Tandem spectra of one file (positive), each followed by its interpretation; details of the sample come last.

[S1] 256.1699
strong (>30%): 256.1696 [C17H22NO+ precursor] 135.1168 [C10H15+] 122.0600 [C7H8NO+]
medium (5-30%): 107.0855 [C8H11+] 105.0335 [C7H5O+] 93.0699 [C7H9+] 79.0544 [C6H7+]
weak (<5%): 239.1486 133.0859 89.0597
Annotation: The ion is C17H22NO+. Class: Benzene and substituted derivatives. Confidence 1.00. tR 302 s.

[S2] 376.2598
strong (>30%): 376.2596 [C21H34N3O3+ precursor]
medium (5-30%): 358.1593 302.1863 [C17H24N3O2+] 293.1862 [C16H25N2O3+] 292.2016 [C16H26N3O2+] 243.1035 209.1286 [C11H17N2O2+] 156.1384 [C9H18NO+] 100.1121 [C6H14N+] 97.0648 [C6H9O+]
weak (<5%): 275.1758 [C16H23N2O2+] 123.0802 114.0914 [C6H12NO+] 113.0597 [C6H9O2+] 101.0596 [C5H9O2+] 99.0441 [C5H7O2+] 98.0965 [C6H12N+] 95.0856 [C7H11+]
Annotation: Ion C21H34N3O3+, likely [M+H]+ of C21H33N3O3; structure open. Class: Benzene and substituted derivatives. Confidence 0.93. tR 303 s.
Possible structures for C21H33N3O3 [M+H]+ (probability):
  CC(C)(C)C(=O)Nc1cc(NC(=O)C(C)(C)C)cc(NC(=O)C(C)(C)C)c1: 0.18
  other: 0.82

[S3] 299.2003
strong (>30%): 299.1981 [C20H27O2+ precursor] 253.1952 [C19H25+] 221.0963 211.1483 [C16H19+]
medium (5-30%): 281.2663 281.1897 [C20H25O+] 197.1321 [C15H17+] 159.1171 [C12H15+] 155.0856 [C12H11+] 143.0492 [C10H7O+] 133.1008 [C10H13+] 132.0478 117.0697 [C9H9+] 109.1013 [C8H13+] 105.0701 [C8H9+] 103.0543 [C8H7+] 95.0854 [C7H11+] 81.0702 [C6H9+]
Annotation: The ion is C20H27O2+. Confidence 1.00. tR 303 s.
Possible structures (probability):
  CC(C)c1ccc2c(c1)C(O)CC1C(C)(C(=O)O)CCCC21C as [M+H-H2O]+: 0.20
  CC(C)c1ccc2c(c1)CC1OC(=O)C3(C)CCCC2(C)C13 as [M+H]+: 0.07
  CC(C)c1ccc2c(c1)CC=C1C(C)(C(=O)O)CCCC12C as [M+H]+: 0.03
  CC(C)c1ccc2c(c1)CCC1C3(C)CCCC21C(=O)OC3 as [M+H]+ (in silico): 0.03
  other: 0.67

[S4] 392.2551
strong (>30%): 392.2545 [C21H34N3O4+ precursor] 374.2440 [C21H32N3O3+] 308.1969 [C16H26N3O3+]
medium (5-30%): 224.1394 [C11H18N3O2+] 207.1129 [C11H15N2O2+]
weak (<5%): 374.3008 290.1861 [C16H24N3O2+] 100.1121 [C6H14N+]
Annotation: The ion is C21H34N3O4+. Class: Benzene and substituted derivatives. Confidence 1.00. tR 304 s.

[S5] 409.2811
strong (>30%): 392.2546 [C21H34N3O4+] 374.2440 [C21H32N3O3+] 308.1969 [C16H26N3O3+]
medium (5-30%): 224.1395 [C11H18N3O2+] 207.1129 [C11H15N2O2+]
weak (<5%): 290.1857
Annotation: Tentative composition C21H37N4O4+. Confidence 0.89. tR 304 s.
Possible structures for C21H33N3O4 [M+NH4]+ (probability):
  CC(C)(C)C(=O)Nc1cc(NC(=O)C(C)(C)C)c(O)c(NC(=O)C(C)(C)C)c1 (in silico): 0.17
  other: 0.83

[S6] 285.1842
strong (>30%): 225.1276 [C16H17O+] 85.0650 [C5H9O+]
medium (5-30%): 285.1856 [C19H25O2+ precursor] 267.1745 [C19H23O+] 207.1170 [C16H15+] 197.1326 [C15H17+] 155.0856 [C12H11+]
weak (<5%): 249.1639 181.1011
Annotation: The ion is C19H25O2+. Confidence 1.00. tR 304 s.

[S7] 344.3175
strong (>30%): 326.3057 [C20H40NO2+] 308.2950 [C20H38NO+]
medium (5-30%): 262.0182 133.0860 123.1169 [C9H15+] 121.1013 [C9H13+] 119.0856 [C9H11+] 114.0914 [C6H12NO+] 109.1013 [C8H13+] 107.0855 [C8H11+] 105.0698 [C8H9+] 97.1013 [C7H13+] 95.0856 [C7H11+] 91.0543 [C7H7+] 89.0598 83.0857 [C6H11+] 81.0701 [C6H9+]
weak (<5%): 123.0803
Annotation: Ion C20H42NO3+, likely [M+H]+ of C20H41NO3; structure open. Confidence 0.97. tR 305 s.

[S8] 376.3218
strong (>30%): 376.3216 [C24H42NO2+ precursor] 156.1384 [C9H18NO+]
medium (5-30%): 114.0914 [C6H12NO+] 98.0965 [C6H12N+]
weak (<5%): 302.1866 293.1864 292.2021 209.1290 138.1279 115.0992 100.1122 [C6H14N+] 97.0648 [C6H9O+] 96.0808
Annotation: Formula only (level 4): C24H41NO2, [M+H]+. tR 305 s.

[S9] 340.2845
strong (>30%): 322.2743 [C20H36NO2+] 240.1960 [C14H26NO2+] 194.1904 [C13H24N+]
medium (5-30%): 277.2162 [C18H29O2+] 222.1853 [C14H24NO+] 216.1384 100.1108 98.0952 95.0842 83.0844
weak (<5%): 177.1635 168.1381 152.1435 138.1279 [C9H16N+] 134.0600 [C8H8NO+] 124.1122 121.1012 81.0688
Annotation: Ion C20H38NO3+, likely [M+H]+ of C20H37NO3; structure open. Confidence 0.96. tR 306 s.

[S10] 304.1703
strong (>30%): 304.1697 [C21H22NO+ precursor] 183.1169 [C14H15+] 122.0600 [C7H8NO+]
medium (5-30%): 226.8937 141.0699 [C11H9+] 117.0699 [C9H9+] 105.0335 [C7H5O+]
weak (<5%): 208.8830 129.0698 79.0545 [C6H7+]
Annotation: Ion C21H22NO+, likely [M+H]+ of C21H21NO; structure open. Confidence 0.78. tR 306 s.

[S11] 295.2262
strong (>30%): 295.2269 [C18H31O3+ precursor] 277.2170 [C18H29O2+] 237.1098 149.1326 [C11H17+] 123.0804 121.1012 [C9H13+] 109.1012 [C8H13+] 107.0854 [C8H11+] 105.0335 [C7H5O+] 95.0856 [C7H11+] 81.0702 [C6H9+]
medium (5-30%): 179.1427 [C12H19O+] 179.0681 145.1011 [C11H13+] 137.0960 [C9H13O+] 123.0417 105.0700 [C8H9+] 83.0857 [C6H11+]
Annotation: The ion is C18H31O3+. Confidence 1.00. tR 308 s.

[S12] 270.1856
strong (>30%): 270.1851 [C18H24NO+ precursor] 149.1325 [C11H17+] 122.0600 [C7H8NO+] 105.0699 [C8H9+]
medium (5-30%): 166.0863 107.0856 [C8H11+] 93.0699 [C7H9+] 81.0700 [C6H9+] 79.0545 [C6H7+]
weak (<5%): 136.0757 121.1012 [C9H13+] 105.0335 [C7H5O+]
Annotation: Ion C18H24NO+, likely [M+H]+ of C18H23NO; structure open. Class: Benzene and substituted derivatives. Confidence 0.99. tR 308 s.

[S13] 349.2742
strong (>30%): 331.2632 [C22H35O2+]
medium (5-30%): 304.1699 303.2683 [C21H35O+] 250.0944 191.1429 [C13H19O+] 147.0802 [C10H11O+] 133.1012 [C10H13+] 121.1012 [C9H13+] 119.0854 [C9H11+] 117.0700 [C9H9+] 109.1013 [C8H13+] 107.0854 [C8H11+] 105.0699 [C8H9+] 105.0336 [C7H5O+] 95.0856 [C7H11+] 81.0699 [C6H9+]
weak (<5%): 175.1480 [C13H19+] 93.0699 [C7H9+]
Annotation: The ion is C22H37O3+. Confidence 1.00. tR 308 s.

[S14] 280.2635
strong (>30%): 280.2634 [C18H34NO+ precursor]
medium (5-30%): 263.2373 [C18H31O+] 245.2270 [C18H29+] 156.1385 [C9H18NO+] 142.1228 [C8H16NO+] 133.1012 [C10H13+] 128.1069 [C7H14NO+] 123.1168 [C9H15+] 121.1012 [C9H13+] 119.0857 [C9H11+] 114.0914 [C6H12NO+] 109.1012 [C8H13+] 97.1012 [C7H13+] 95.0856 [C7H11+] 93.0697 [C7H9+] 83.0857 [C6H11+] 81.0700 [C6H9+]
weak (<5%): 107.0853 [C8H11+]
Annotation: The ion is C18H34NO+. Confidence 0.99. tR 309 s.

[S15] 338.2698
strong (>30%): 338.2683 [C20H36NO3+ precursor] 321.2425 [C20H33O3+] 320.2591 [C20H34NO2+] 303.2319 [C20H31O2+] 208.1696 [C13H22NO+] 149.1326 [C11H17+] 109.1013 [C8H13+]
medium (5-30%): 285.2219 [C20H29O+] 275.1987 163.1117 [C11H15O+] 135.1170 [C10H15+] 133.1014 [C10H13+] 123.1168 [C9H15+] 121.1010 [C9H13+] 107.0856 [C8H11+] 95.0856 [C7H11+] 93.0700 [C7H9+] 81.0699 [C6H9+]
Annotation: The ion is C20H36NO3+. Confidence 1.00. tR 310 s.

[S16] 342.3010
strong (>30%): 324.2897 [C20H38NO2+]
medium (5-30%): 307.2264 306.2794 [C20H36NO+] 279.2318 [C18H31O2+] 187.1116 151.1481 [C11H19+] 149.1326 [C11H17+] 135.1169 [C10H15+] 123.1167 [C9H15+] 121.1012 [C9H13+] 119.0853 [C9H11+] 117.0698 [C9H9+] 109.1013 [C8H13+] 107.0855 [C8H11+] 105.0700 [C8H9+] 101.0596 [C5H9O2+] 95.0855 [C7H11+] 81.0701 [C6H9+]
Annotation: The ion is C20H40NO3+. Confidence 1.00. tR 311 s.

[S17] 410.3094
strong (>30%): 410.3085 [C24H44NO2S+ precursor] 100.1121 [C6H14N+]
medium (5-30%): 392.3004 311.2038 [C18H31O2S+] 310.2198 [C18H32NOS+] 293.1928 [C18H29OS+] 127.0575 [C7H11S+] 121.1012 [C9H13+] 117.0698 [C9H9+] 107.0855 [C8H11+] 98.0965 [C6H12N+] 95.0855 [C7H11+] 93.0699 [C7H9+] 83.0857 [C6H11+] 81.0701 [C6H9+]
weak (<5%): 119.0855 [C9H11+] 109.1012 [C8H13+] 87.0263 [C4H7S+]
Annotation: Best formula C24H43NO2S as [M+H]+; not identified further. tR 311 s.

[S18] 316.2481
strong (>30%): 116.0706 [C5H10NO2+]
medium (5-30%): 134.0812 [C5H12NO3+] 106.0863 [C4H12NO2+]
weak (<5%): 88.0758 [C4H10NO+]
Annotation: The ion is C17H34NO4+. Class: Fatty Acyls. Confidence 1.00. tR 313 s.

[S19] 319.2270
strong (>30%): 319.2274 [C20H31O3+ precursor]
medium (5-30%): 301.2169 [C20H29O2+] 273.2214 [C19H29O+] 255.2110 [C19H27+] 191.1431 [C13H19O+] 165.1274 [C11H17O+] 149.0962 [C10H13O+] 147.1168 [C11H15+] 109.1012 [C8H13+] 81.0701 [C6H9+]
weak (<5%): 245.2268 [C18H29+] 217.1589 [C15H21O+] 199.1481 [C15H19+] 145.0649 139.0755 [C8H11O2+] 133.1013 [C10H13+] 123.1167 [C9H15+] 95.0856 [C7H11+]
Annotation: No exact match. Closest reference: 7-hydroxy-1,4a-dimethyl-9-oxo-7-propan-2-yl-2,3,4,4b,5,6,10,10a-octahydrophenanthrene-1-carboxylic acid, CC(C)C1(O)C=C2C(=O)CC3C(C)(C(=O)O)CCCC3(C)C2CC1 ([M+H-H2O]+ 317.2111), shifted by +2.0157 (+H2). That gives C20H31O3+. The scaffold is a hypothesis. tR 314 s.

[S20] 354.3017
strong (>30%): 336.2907 [C21H38NO2+] 308.2948 [C20H38NO+] 254.2115 [C15H28NO2+]
medium (5-30%): 236.1996 208.2064 [C14H26N+] 148.0839 147.0804 [C10H11O+] 119.0856 [C9H11+] 117.0699 [C9H9+] 111.0803 [C7H11O+] 109.1012 [C8H13+] 105.0697 [C8H9+] 105.0336 [C7H5O+] 100.1120 [C6H14N+] 95.0855 [C7H11+] 91.0543 [C7H7+] 83.0856 [C6H11+] 81.0699 [C6H9+]
Annotation: Ion C21H40NO3+, likely [M+H]+ of C21H39NO3; structure open. Confidence 0.86. tR 315 s.

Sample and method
Organism or sample type: Marinobacter
MS platform: Q Exactive
Preparation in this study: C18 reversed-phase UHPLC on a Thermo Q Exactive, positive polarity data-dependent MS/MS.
Treatment: iron 3 mM
Dataset: Bacterial inhibitory zone exp 20190118
MassIVE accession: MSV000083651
